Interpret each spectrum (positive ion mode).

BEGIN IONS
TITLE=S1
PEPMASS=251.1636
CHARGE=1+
83.0497 100 C5H7O+
251.1635 58 C15H23O3+ precursor
233.1532 42 C15H21O2+
107.0494 29 C7H7O+
67.0549 24 C5H7+
81.0705 24 C6H9+
105.0700 18 C8H9+
79.0548 15 C6H7+
91.0546 14 C7H7+
93.0703 14 C7H9+
END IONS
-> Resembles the [M+H-2H2O]+ spectrum of FA 18:2;O3 (m/z 293.2111); the precursor differs by -C3H6. (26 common, 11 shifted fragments) Ion formula C15H23O3+. Treat the relationship as a lead only. tR 191 s.

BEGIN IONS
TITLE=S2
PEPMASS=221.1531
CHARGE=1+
221.1531 100 C14H21O2+ precursor
93.0703 45 C7H9+
107.0858 45 C8H11+
81.0705 27 C6H9+
161.1324 26 C12H17+
119.0856 24 C9H11+
95.0858 24 C7H11+
79.0547 23 C6H7+
105.0701 20 C8H9+
203.1425 20 C14H19O+
END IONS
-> Ion formula C14H21O2+; adduct and structure open. Estimated probability 1.00. tR 204 s.

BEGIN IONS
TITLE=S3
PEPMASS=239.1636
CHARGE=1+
221.1531 100 C14H21O2+
81.0704 86 C6H9+
93.0702 83 C7H9+
83.0497 78 C5H7O+
239.1631 68 C14H23O3+ precursor
95.0858 67 C7H11+
107.0857 55 C8H11+
119.0855 48 C9H11+
95.0495 46 C6H7O+
97.0652 45 C6H9O+
END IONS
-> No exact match. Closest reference: FA 18:4;O ([M+H]+ 293.2111), shifted by -54.0470 (-C4H6). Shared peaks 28, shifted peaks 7. That gives C14H22O3 ([M+H]+). The formula is firmer than the structure. tR 188 s.

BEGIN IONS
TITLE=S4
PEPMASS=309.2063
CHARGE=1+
111.0809 100 C7H11O+
245.0470 41
55.0188 31 C3H3O+
286.0511 21
95.0862 21 C7H11+
153.0914 17 C9H13O2+
137.0961 15 C9H13O+
291.1958 15 C18H27O3+
109.1013 13 C8H13+
93.0703 13 C7H9+
END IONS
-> Ion formula C18H29O4+; adduct and structure open. Estimated probability 0.99. tR 296 s.

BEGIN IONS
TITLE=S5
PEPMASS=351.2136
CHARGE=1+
351.2133 100 C18H32NaO5+ precursor
207.0988 36 C10H16NaO3+
222.1222 27
263.1238 8 C13H20NaO4+
163.1091 8 C9H16NaO+
204.1112 7
95.0107 5 C3H4NaO2+
333.2022 4 C18H30NaO4+
121.0621 4 C6H10NaO+
138.0646 3
END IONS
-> Likely formula C18H32O5 ([M+Na]+, ion C18H32NaO5+). Estimated probability 0.92. tR 214 s.

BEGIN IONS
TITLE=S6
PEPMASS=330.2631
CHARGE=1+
99.0807 100 C6H11O+
71.0862 96 C5H11+
277.2155 81 C18H29O2+
295.2260 63 C18H31O3+
151.1115 46 C10H15O+
179.1427 38 C12H19O+
161.1322 32 C12H17+
81.0704 26 C6H9+
95.0858 23 C7H11+
163.1113 21 C11H15O+
END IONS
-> Likely formula C18H32O4 ([M+NH4]+, ion C18H36NO4+). Estimated probability 0.98. tR 215 s.

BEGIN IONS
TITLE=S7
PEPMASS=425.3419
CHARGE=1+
81.0707 100 C6H9+
145.1011 66 C11H13+
159.1171 61 C12H15+
157.1016 48 C12H13+
93.0708 42 C7H9+
95.0860 42 C7H11+
107.0861 40 C8H11+
147.1170 35 C11H15+
109.1017 33 C8H13+
67.0550 33 C5H7+
END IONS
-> Ion formula C29H45O2+; adduct and structure open. Class: Steroids and steroid derivatives. Estimated probability 1.00. tR 269 s.

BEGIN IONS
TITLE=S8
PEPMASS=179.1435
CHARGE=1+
179.1432 100 C12H19O+ precursor
81.0708 76 C6H9+
95.0863 69 C7H11+
67.0553 58 C5H7+
79.0552 43 C6H7+
91.0550 38 C7H7+
93.0706 36 C7H9+
119.0861 35 C9H11+
161.1327 33 C12H17+
97.0656 29 C6H9O+
END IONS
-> Ion formula C12H19O+; adduct and structure open. Estimated probability 1.00. tR 278 s.

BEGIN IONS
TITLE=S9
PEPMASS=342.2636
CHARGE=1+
279.1951 100 C17H27O3+
297.2057 37 C17H29O4+
251.2002 16 C16H27O2+
233.1901 8 C16H25O+
342.2637 4 C19H36NO4+ precursor
125.0598 3
95.0859 3
111.0448 3
177.1271 2
323.7440 2
END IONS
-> Ion formula C19H36NO4+; adduct and structure open. Estimated probability 0.99. tR 227 s.

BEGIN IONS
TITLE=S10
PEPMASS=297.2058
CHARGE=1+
279.1951 100 C17H27O3+
251.2003 54 C16H27O2+
233.1897 26
297.2058 26 C17H29O4+ precursor
111.0443 19
125.0598 17 C7H9O2+
69.0706 15 C5H9+
95.0860 14 C7H11+
81.0706 12 C6H9+
181.1218 10 C11H17O2+
END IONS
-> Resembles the [M+H-H2O]+ spectrum of 2-(6-hydroxy-6-methyloctyl)-2H-furan-5-one (CCC(C)(O)CCCCCC1C=CC(=O)O1, m/z 209.1536); the precursor differs by +C4H8O2. (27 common, 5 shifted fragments) That gives C17H29O4+. The link is tentative. Co-elutes with S9, which gives this ion as a fragment: possibly formed in the source. tR 227 s.

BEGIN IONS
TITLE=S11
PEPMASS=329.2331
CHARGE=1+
83.0862 100 C6H11+
55.0552 75 C4H7+
69.0343 75 C4H5O+
81.0342 56 C5H5O+
81.0706 36 C6H9+
97.1018 28 C7H13+
67.0551 23 C5H7+
95.0498 18 C6H7O+
125.0964 17 C8H13O+
79.0549 16 C6H7+
END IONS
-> Likely formula C18H32O5 ([M+H]+, ion C18H33O5+). Estimated probability 0.78. tR 244 s.

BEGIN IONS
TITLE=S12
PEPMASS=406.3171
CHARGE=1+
263.2372 100 C18H31O+
229.1440 99
67.0552 82 C5H7+
81.0707 81 C6H9+
109.1018 79 C8H13+
95.0863 77 C7H11+
245.2267 67 C18H29+
337.2740 40
355.2847 38
83.0864 34 C6H11+
END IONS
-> Likely formula C21H40O6 ([M+NH4]+, ion C21H44NO6+). Estimated probability 0.94. tR 282 s.

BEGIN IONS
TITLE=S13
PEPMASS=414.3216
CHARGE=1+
271.1538 100 C14H23O5+
121.0651 69 C8H9O+
89.0602 51
397.2946 45 C23H41O5+
71.0863 41 C5H11+
165.0910 32 C10H13O2+
85.1020 20 C6H13+
133.0860 18
57.0707 12 C4H9+
93.0703 9 C7H9+
END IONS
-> Ion formula C23H44NO5+; adduct and structure open. Estimated probability 1.00. tR 310 s.

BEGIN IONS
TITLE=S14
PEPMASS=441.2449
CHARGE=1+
441.2447 100 C21H38NaO8+ precursor
281.1352 69 C13H22NaO5+
407.2393 21
295.1514 16 C14H24NaO5+
169.0469 16 C6H10NaO4+
156.0390 11
279.1557 11 C14H24NaO4+
353.1564 7 C16H26NaO7+
97.0262 5 C3H6NaO2+
113.0209 4 C3H6NaO3+
END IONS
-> Likely formula C21H38O8 ([M+Na]+, ion C21H38NaO8+). Estimated probability 0.93. tR 206 s.

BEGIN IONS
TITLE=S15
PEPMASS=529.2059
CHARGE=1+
529.2057 100 C32H30N2NaO4+ precursor
292.0921 65 C16H15NNaO3+
238.1206 27
117.0692 17
105.0332 13 C7H5O+ benzoyl
260.1024 10
122.0594 5
142.0617 2
79.0541 2
END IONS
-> Level 2: Asperphenamate | C32H30N2O4 | [M+Na]+ | O=C(NC(COC(=O)C(Cc1ccccc1)NC(=O)c1ccccc1)Cc1ccccc1)c1ccccc1 No standard was run, so an isomer is possible. Class: Organic acids and derivatives > Carboxylic acids and derivatives. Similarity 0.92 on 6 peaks. tR 257 s.

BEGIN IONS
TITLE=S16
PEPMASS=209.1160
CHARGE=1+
209.1159 100 C12H17O3+ precursor
95.0491 37 C6H7O+
81.0337 27 C5H5O+
163.1105 16 C11H15O+
145.1003 14 C11H13+
131.0849 13 C10H11+
191.1053 13 C12H15O2+
67.0546 11 C5H7+
173.0953 11 C12H13O+
81.0701 9 C6H9+
END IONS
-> Ion formula C12H17O3+; adduct and structure open. Estimated probability 1.00. tR 221 s.

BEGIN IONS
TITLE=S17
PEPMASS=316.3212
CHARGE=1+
316.3210 100 C19H42NO2+ precursor
106.0868 24
88.0764 14
57.0708 8 C4H9+
70.0660 7
71.0864 5 C5H11+
85.1017 3 C6H13+
END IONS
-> Ion formula C19H42NO2+; adduct and structure open. Estimated probability 1.00. tR 240 s.

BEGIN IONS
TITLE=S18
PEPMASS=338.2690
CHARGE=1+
338.2675 100 C20H36NO3+ precursor
296.2573 55 C18H34NO2+
81.0704 21 C6H9+
95.0858 20 C7H11+
278.2469 18 C18H32NO+
261.2201 16 C18H29O+
67.0549 16 C5H7+
69.0706 13 C5H9+
93.0704 9 C7H9+
83.0860 8 C6H11+
END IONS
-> Ion formula C20H36NO3+; adduct and structure open. Estimated probability 0.99. tR 301 s.

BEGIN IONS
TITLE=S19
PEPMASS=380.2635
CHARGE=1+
67.0550 100 C5H7+
55.0550 71 C4H7+
69.0706 68 C5H9+
97.1015 65 C7H13+
125.0959 63 C8H13O+
81.0703 54 C6H9+
109.1012 53 C8H13+
173.1167 52 C9H17O3+
71.0862 52 C5H11+
95.0859 52 C7H11+
END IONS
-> Likely formula C18H34O7 ([M+NH4]+, ion C18H38NO7+). Estimated probability 0.96. tR 191 s.

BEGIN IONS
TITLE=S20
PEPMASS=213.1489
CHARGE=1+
81.0708 100 C6H9+
149.1329 82 C11H17+
67.0552 74 C5H7+
93.0706 71 C7H9+
107.0861 41 C8H11+
159.1172 34 C12H15+
79.0551 31 C6H7+
121.1017 29 C9H13+
95.0863 26 C7H11+
83.0864 23 C6H11+
END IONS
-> Ion formula C12H21O3+; adduct and structure open. Estimated probability 1.00. tR 277 s.

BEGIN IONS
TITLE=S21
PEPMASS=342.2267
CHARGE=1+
79.0548 100 C6H7+
95.0860 88 C7H11+
81.0704 85 C6H9+
67.0549 85 C5H7+
57.0343 74 C3H5O+
93.0704 73 C7H9+
91.0546 64 C7H7+
137.0956 64 C9H13O+
119.0855 61 C9H11+
107.0857 57 C8H11+
END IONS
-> Ion formula C18H32NO5+; adduct and structure open. Estimated probability 0.99. tR 199 s.

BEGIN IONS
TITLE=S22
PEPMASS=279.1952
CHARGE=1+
251.2003 100 C16H27O2+
279.1950 59 C17H27O3+ precursor
111.0444 57 C6H7O2+
233.1898 50 C16H25O+
125.0599 42 C7H9O2+
95.0861 40 C7H11+
69.0707 40 C5H9+
81.0705 39 C6H9+
107.0858 29 C8H11+
83.0862 26 C6H11+
END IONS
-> Ion formula C17H27O3+; adduct and structure open. Estimated probability 0.96. tR 227 s.

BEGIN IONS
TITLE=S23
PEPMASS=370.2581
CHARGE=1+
325.1999 100 C18H29O5+
233.1525 41
107.0492 30 C7H7O+
81.0704 28 C6H9+
137.0959 28 C9H13O+
109.0646 23 C7H9O+
290.1862 23
95.0496 21 C6H7O+
291.1948 19 C18H27O3+
147.0801 19 C10H11O+
END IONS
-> Ion formula C20H36NO5+; adduct and structure open. Estimated probability 0.99. tR 213 s.

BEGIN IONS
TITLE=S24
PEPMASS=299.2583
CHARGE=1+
81.0706 100 C6H9+
71.0863 96 C5H11+
95.0861 86 C7H11+
57.0708 76 C4H9+
299.2572 62 C18H35O3+ precursor
97.1017 55 C7H13+
83.0862 55 C6H11+
69.0706 51 C5H9+
155.1429 45 C10H19O+
109.1015 42 C8H13+
END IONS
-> Likely formula C18H34O3 ([M+H]+, ion C18H35O3+). Class: Fatty Acyls. Estimated probability 0.84. tR 254 s.
Candidates for C18H34O3 [M+H]+, with the chance of each: 9-Oxooctadecanoic acid, CCCCCCCCCC(=O)CCCCCCCC(=O)O, p=46%; 10-Oxooctadecanoic acid, CCCCCCCCC(=O)CCCCCCCCC(=O)O, p=5%; FA 18:1+1O, CCCCCCCCC1OC1CCCCCCCC(=O)O, p=4%; none of these, p=45%

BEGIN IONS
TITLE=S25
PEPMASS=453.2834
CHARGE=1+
453.2828 100 C23H42NaO7+ precursor
138.0290 56
211.0580 40 C8H12NaO5+
198.0507 16
139.0367 14 C5H8NaO3+
79.0160 14 C3H4NaO+
282.1445 13
181.0475 10 C7H10NaO4+
155.0317 8 C5H8NaO4+
311.1468 8 C14H24NaO6+
END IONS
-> Likely formula C23H42O7 ([M+Na]+, ion C23H42NaO7+). Estimated probability 0.90. tR 306 s.

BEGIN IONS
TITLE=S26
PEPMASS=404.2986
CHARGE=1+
81.0702 100 C6H9+
67.0547 95 C5H7+
93.0699 86 C7H9+
269.1736 80
95.0856 61 C7H11+
107.0853 52 C8H11+
261.2200 51 C18H29O+
109.1009 49 C8H13+
79.0546 44 C6H7+
121.1006 43 C9H13+
END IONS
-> Likely formula C21H38O6 ([M+NH4]+, ion C21H42NO6+). Estimated probability 0.93. tR 259 s.

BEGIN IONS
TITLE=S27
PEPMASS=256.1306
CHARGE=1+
105.0331 100 C7H5O+
117.0693 38 C9H9+
91.0541 27 C7H7+
134.0955 24 C9H12N+
256.1311 21 C16H18NO2+ precursor
238.1203 10
239.1046 5 C16H15O2+
122.0595 4
END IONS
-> Ion formula C16H18NO2+; adduct and structure open. Class: Benzene and substituted derivatives. Estimated probability 1.00. tR 258 s.

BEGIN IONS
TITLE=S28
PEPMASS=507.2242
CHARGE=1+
238.1207 100
105.0331 78 C7H5O+ benzoyl
117.0693 36 C9H9+
256.1310 30 C16H18NO2+
224.1052 13
122.0593 11 C7H8NO+
252.1000 6 C16H14NO2+
134.0955 6 C9H12N+
91.0541 5 C7H7+ benzyl/tropylium
79.0543 3 C6H7+
END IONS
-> Neutral formula C32H30N2O4 ([M+H]+); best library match Asperphenamate, SMILES O=C(NC(COC(=O)C(Cc1ccccc1)NC(=O)c1ccccc1)Cc1ccccc1)c1ccccc1. Isomers are not excluded. Class: Organic acids and derivatives > Carboxylic acids and derivatives. tR 256 s.

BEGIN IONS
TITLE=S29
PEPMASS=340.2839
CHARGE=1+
277.2156 100 C18H29O2+
295.2263 47 C18H31O3+
151.1115 18 C10H15O+
133.1008 10 C10H13+
95.0493 9 C6H7O+
107.0857 9 C8H11+
81.0702 8 C6H9+
67.0548 8 C5H7+
81.0341 8 C5H5O+
79.0547 7 C6H7+
END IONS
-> Likely formula C20H34O3 ([M+NH4]+, ion C20H38NO3+). Estimated probability 0.92. tR 283 s.

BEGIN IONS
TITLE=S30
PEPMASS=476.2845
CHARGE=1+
117.0546 100 C5H9O3+
91.0545 71 C7H7+
67.0549 69 C5H7+
57.0343 68 C3H5O+
79.0548 67 C6H7+
81.0704 60 C6H9+
119.0856 55 C9H11+
93.0703 54 C7H9+
105.0699 39 C8H9+
283.1534 36 C15H23O5+
END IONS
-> C23H42NO9+ fits the precursor and fragments; [M+NH4]+ of C23H38O9. Structure not assigned. tR 211 s.

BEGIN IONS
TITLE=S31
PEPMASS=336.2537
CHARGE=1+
336.2550 100 C20H34NO3+ precursor
294.2430 30 C18H32NO2+
277.2167 28 C18H29O2+
308.2591 23 C19H34NO2+
67.0553 20 C5H7+
93.0706 20 C7H9+
81.0707 19 C6H9+
95.0862 17 C7H11+
69.0709 15 C5H9+
318.2437 13 C20H32NO2+
END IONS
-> Ion formula C20H34NO3+; adduct and structure open. Estimated probability 1.00. tR 279 s.

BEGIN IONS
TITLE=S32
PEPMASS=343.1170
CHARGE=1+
343.1168 100 C19H19O6+ precursor
313.0698 30 C17H13O6+
282.0878 21
299.0905 12 C17H15O5+
328.0933 8
327.0856 8 C18H15O6+
297.0747 6 C17H13O5+
309.0749 6 C18H13O5+
310.0825 6
281.0800 5 C17H13O4+
END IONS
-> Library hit: Scutellarein tetramethyl ether; C19H18O6; [M+H]+; c1cc(-c2cc(=O)c3c(OC)c(OC)c(OC)cc3o2)ccc1OC. The isomer zapotin (COc1cccc(OC)c1-c1cc(=O)c2c(OC)c(OC)ccc2o1) fits about as well. (Phenylpropanoids and polyketides / Flavonoids). tR 193 s.

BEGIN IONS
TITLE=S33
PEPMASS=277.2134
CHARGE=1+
93.0695 100 C7H9+
277.2132 83
121.1002 66 C9H13+
79.0541 65 C6H7+
135.1155 63 C10H15+
107.0849 62 C8H11+
81.0698 36 C6H9+
95.0850 26 C7H11+
67.0544 25 C5H7+
149.1311 24 C11H17+
END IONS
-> C18H30O3, seen as [M+H-H2O]+: FA 18:3;O. Only the carbons, unsaturation and extra oxygens of the chain are known. Compound class: fatty acid. tR 250 s.

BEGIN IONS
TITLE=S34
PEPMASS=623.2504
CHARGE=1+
623.2492 100 C35H35N4O7+ precursor
563.2281 19 C33H31N4O5+
519.2399 5
490.1985 5
491.2063 4
579.2583 3 C34H35N4O5+
446.2064 3 C26H28N3O4+
447.2203 2 C29H27N4O+
535.1974 2 C31H27N4O5+
445.2013 2
END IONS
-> Likely formula C35H34N4O7 ([M+H]+, ion C35H35N4O7+). Class: Tetrapyrroles and derivatives. Estimated probability 0.95. tR 268 s.
Candidates for C35H34N4O7 [M+H]+, with the chance of each: CCC1=C(C)c2cc3nc(cc4[nH]c(c5c6[nH]c(cc1n2)c(C)c6C(=O)OC5=O)C(CCC(=O)OC)C4C)C(C)=C3C=CC(=O)O, p=16%; C=CC1=C(C)C2=NC1=CC1=NC(=CC3=NC4=C(C5=NC(=C2)C(C)C5CCC(=O)O)C(O)(C(=O)OC)OC(=O)C4=C3C)C(CC)=C1C (in silico), p=8%; none of these, p=76%

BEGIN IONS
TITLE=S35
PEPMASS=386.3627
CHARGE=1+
323.2939 100 C21H39O2+
382.4538 22
183.1376 21 C11H19O2+
57.0708 13 C4H9+
71.0864 12 C5H11+
386.3625 11 C23H48NO3+ precursor
197.1535 10 C12H21O2+
382.4122 10
179.1430 9 C12H19O+
85.1017 8 C6H13+
END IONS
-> Ion formula C23H48NO3+; adduct and structure open. Estimated probability 0.99. tR 308 s.

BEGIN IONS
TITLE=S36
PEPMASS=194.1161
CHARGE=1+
117.0695 100 C9H9+
91.0543 70 C7H7+
134.0956 38 C9H12N+
194.1158 16 C11H16NO2+ precursor
177.0899 10 C11H13O2+
135.0433 4 C8H7O2+
152.1063 4 C9H14NO+
142.0457 2
115.0539 2
END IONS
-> Likely formula C11H15NO2 ([M+H]+, ion C11H16NO2+). Estimated probability 0.96. tR 221 s.
Candidates for C11H15NO2 [M+H]+, with the chance of each: (2-amino-3-phenylpropyl) acetate, CC(=O)OCC(N)Cc1ccccc1 (in silico), p=14%; none of these, p=86%

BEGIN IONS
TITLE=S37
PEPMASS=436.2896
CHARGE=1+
67.0549 100 C5H7+
351.2516 100
93.0702 67 C7H9+
91.0546 64 C7H7+
81.0704 56 C6H9+
241.1431 53
79.0547 53 C6H7+
55.0550 52 C4H7+
119.0856 51 C9H11+
259.2051 48 C18H27O+
END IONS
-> Best formula C21H38O8 as [M+NH4]+; not identified further. tR 208 s.

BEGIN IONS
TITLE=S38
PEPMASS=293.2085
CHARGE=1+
293.2082 100 C18H29O3+ precursor
95.0488 37 C6H7O+
223.1310 12 C13H19O3+
275.1980 11
163.1101 9
81.0698 7 C6H9+
67.0545 6 C5H7+
149.0947 6 C10H13O+
93.0696 6 C7H9+
95.0851 5 C7H11+
END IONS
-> Lipid FA 18:3;O2 (C18H30O4, [M+H-H2O]+), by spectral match. Only the carbons, unsaturation and extra oxygens of the chain are known. Belongs to fatty acid. tR 252 s.

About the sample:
Organism or sample type: Ficus exasperata
MS platform: Q Exactive
Sample: method: Q Exactive, reverse phase C18, ESI positive; extract: ethyl acetate (100%); material: leaves
Study: sdiv ecometabolomics toydataset
Keywords: ecometabolomics
Accession: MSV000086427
